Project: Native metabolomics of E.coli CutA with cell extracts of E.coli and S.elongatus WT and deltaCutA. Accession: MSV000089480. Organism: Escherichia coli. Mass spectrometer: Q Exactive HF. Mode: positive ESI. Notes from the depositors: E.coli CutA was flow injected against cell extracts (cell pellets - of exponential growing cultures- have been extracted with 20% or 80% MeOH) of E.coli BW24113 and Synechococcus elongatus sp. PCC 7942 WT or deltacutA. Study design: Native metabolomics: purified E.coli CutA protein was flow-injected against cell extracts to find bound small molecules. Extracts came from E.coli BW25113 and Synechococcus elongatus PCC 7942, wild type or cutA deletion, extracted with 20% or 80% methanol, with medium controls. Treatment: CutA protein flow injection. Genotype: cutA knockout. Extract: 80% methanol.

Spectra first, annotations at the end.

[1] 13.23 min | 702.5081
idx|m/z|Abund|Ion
1|55.055|247|C4H7+
2|67.055|341|C5H7+
3|69.071|557|C5H9+
4|81.071|523|C6H9+
5|83.086|402|C6H11+
6|95.086|473|C7H11+
7|97.102|232|C7H13+
8|109.102|230|C8H13+
9|121.102|323|C9H13+
10|561.489|1000|C36H65O4+
[2] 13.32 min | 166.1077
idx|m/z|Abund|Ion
1|56.050|117|C3H6N+
2|59.036|55|
3|118.086|873|C5H12NO2+ (loss of CH4O2)
4|122.081|88|C4H12NO3+ (loss of C2H4O)
5|124.087|203|
6|166.108|1000|C6H16NO4+ precursor
[3] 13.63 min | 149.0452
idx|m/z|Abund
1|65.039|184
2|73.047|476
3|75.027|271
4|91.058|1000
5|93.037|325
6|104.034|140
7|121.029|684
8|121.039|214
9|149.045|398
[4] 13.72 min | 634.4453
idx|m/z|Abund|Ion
1|55.055|203|C4H7+
2|57.071|482|C4H9+
3|69.071|253|C5H9+
4|71.086|223|C5H11+
5|81.071|416|C6H9+
6|83.086|228|C6H11+
7|95.086|505|C7H11+
8|97.102|203|C7H13+
9|109.102|291|C8H13+
10|493.426|1000|C31H57O4+
[5] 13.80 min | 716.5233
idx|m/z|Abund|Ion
1|55.055|306|C4H7+
2|67.055|391|C5H7+
3|69.071|590|C5H9+
4|81.071|549|C6H9+
5|83.086|425|C6H11+
6|95.086|533|C7H11+
7|97.102|327|C7H13+
8|109.102|244|C8H13+
9|121.102|291|C9H13+
10|575.504|1000|C37H67O4+
[6] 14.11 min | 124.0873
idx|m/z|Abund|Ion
1|65.948|46|
2|83.061|134|C4H7N2+ (loss of C2H3N)
3|96.045|55|
4|124.087|1000|C6H10N3+ precursor
[7] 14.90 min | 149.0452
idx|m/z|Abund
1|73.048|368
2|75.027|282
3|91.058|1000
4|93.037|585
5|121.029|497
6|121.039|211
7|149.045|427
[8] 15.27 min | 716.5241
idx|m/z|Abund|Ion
1|55.055|216|C4H7+
2|67.055|350|C5H7+
3|69.071|479|C5H9+
4|81.071|447|C6H9+
5|83.086|399|C6H11+
6|95.086|479|C7H11+
7|97.102|240|C7H13+
8|121.102|236|C9H13+
9|135.117|212|C10H15+
10|575.504|1000|C37H67O4+

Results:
1 (702.5081): Fragments are those of a phosphatidylethanolamine. Mass fits PE 33:2, C38H72NO8P, as [M+H]+.
2 (166.1077): Likely formula C6H15NO4 ([M+H]+, ion C6H16NO4+).
Ranked candidates for C6H15NO4 [M+H]+: 2-hydroxy-N,N-bis(2-hydroxyethyl)ethanamine oxide, [O-][N+](CCO)(CCO)CCO (20%); OCCN(CCO)COCO (in silico) (3%); not listed (77%)
3 (149.0452): No confident match or formula.
4 (634.4453): Lipid: PE 28:1 (C33H64NO8P, [M+H]+).
5 (716.5233): PE 34:2, C39H74NO8P, [M+H]+; phosphatidylethanolamine by its class-specific fragments.
6 (124.0873): Ion formula C6H10N3+; adduct and structure open.
7 (149.0452): Not annotated.
8 (716.5241): PE 34:2, C39H74NO8P, [M+H]+; phosphatidylethanolamine by its class-specific fragments. Sum composition; the individual chains are not resolved.
